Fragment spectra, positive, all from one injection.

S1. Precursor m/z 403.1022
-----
385.0915|9 = C20H17O8+
326.0737|13
325.0704|100 = C18H13O6+
299.0912|15 = C17H15O5+
297.0757|15 = C17H13O5+
285.0756|6 = C16H13O5+
282.0842|7
281.0808|61 = C17H13O4+
269.0808|7 = C16H13O4+
263.1618|5
189.0546|23 = C11H9O3+
180.0653|5
180.0376|4
179.0339|76 = C9H7O4+
152.0706|5
82.0651|4
-----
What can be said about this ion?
Likely formula C20H18O9 ([M+H]+, ion C20H19O9+). (p = 0.92). Retention time: 215 s.

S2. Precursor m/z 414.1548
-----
414.1544|100 = C22H24NO7+ (precursor)
353.1573|9
352.1540|57 = C21H22NO4+
-----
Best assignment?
Composition C22H24NO7+; not identified further. (p = 0.90). Retention time: 195 s.

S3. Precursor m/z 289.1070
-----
289.1075|6 = C16H17O5+ (precursor)
272.1004|6
271.0964|57 = C16H15O4+
271.0608|7
260.0998|9
259.0965|100 = C15H15O4+
253.0860|6 = C16H13O3+
244.0729|25 = C14H12O4+•
243.1016|16 = C15H15O3+
243.0650|15 = C14H11O4+
241.0859|10 = C15H13O3+
228.0782|5
227.0702|5 = C14H11O3+
225.0910|6 = C15H13O2+
215.1066|9 = C14H15O2+
214.0581|6
213.0909|10 = C14H13O2+
211.0753|4 = C14H11O2+
189.0547|8 = C11H9O3+
183.0805|6 = C13H11O+
177.0546|6 = C10H9O3+
165.0547|10 = C9H9O3+
150.0676|7
137.0598|14 = C8H9O2+
123.0441|6 = C7H7O2+
109.0285|11 = C6H5O2+
-----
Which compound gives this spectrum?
Composition C16H17O5+; not identified further. (p = 1.00). Retention time: 213 s.

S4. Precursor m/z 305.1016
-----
305.1016|66 = C16H17O6+ (precursor)
287.0915|54 = C16H15O5+
287.0544|46
286.0431|27
273.0758|42 = C15H13O5+
269.0811|16 = C16H13O4+
261.0757|19 = C14H13O5+
259.0967|32 = C15H15O4+
259.0609|13 = C14H11O5+
255.0652|21 = C15H11O4+
245.0445|15 = C13H9O5+
243.0653|25 = C14H11O4+
241.0857|14 = C15H13O3+
231.0653|15 = C13H11O4+
229.0860|52 = C14H13O3+
227.0703|54 = C14H11O3+
219.0652|29 = C12H11O4+
207.0655|10 = C11H11O4+
199.0754|21 = C13H11O2+
191.0338|10 = C10H7O4+
189.0547|53 = C11H9O3+
165.0547|63 = C9H9O3+
163.0391|10 = C9H7O3+
151.0390|25 = C8H7O3+
137.0598|63 = C8H9O2+
113.0597|95 = C6H9O2+
99.0441|100 = C5H7O2+
83.0491|19 = C5H7O+
-----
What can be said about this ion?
Likely formula C16H16O6 ([M+H]+, ion C16H17O6+). (p = 0.85). Retention time: 194 s.

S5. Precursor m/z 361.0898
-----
361.0896|100 = C16H18NaO8+ (precursor)
344.1155|2
343.0821|4
325.0707|2
321.1305|5
319.0262|4
317.0993|18 = C15H18NaO6+
315.1139|10
299.0901|2
297.1018|8
287.0914|6 = C16H15O5+
275.0881|5 = C13H16NaO5+
274.0794|11
273.0759|44 = C15H13O5+
257.0787|11 = C13H14NaO4+
239.0678|3 = C13H12NaO3+
217.0497|4 = C12H9O4+
216.1226|4
195.0286|3 = C9H7O5+
163.0742|2
151.0734|2 = C7H12NaO2+
151.0388|2 = C8H7O3+
130.0652|3
127.0002|10 = C3H4NaO4+
107.0490|2 = C7H7O+
94.0290|2
86.0964|2
72.0809|3
-----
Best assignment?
Likely formula C16H18O8 ([M+Na]+, ion C16H18NaO8+). (p = 0.99). Retention time: 205 s.

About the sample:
Organism: Alternaria
Instrument: Q Exactive
Time: 3 weeks
Extract: ethyl acetate
Method: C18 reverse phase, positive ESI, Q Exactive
Material: fungal culture extract
Title: Chemical and Genetic Fungal Diversity
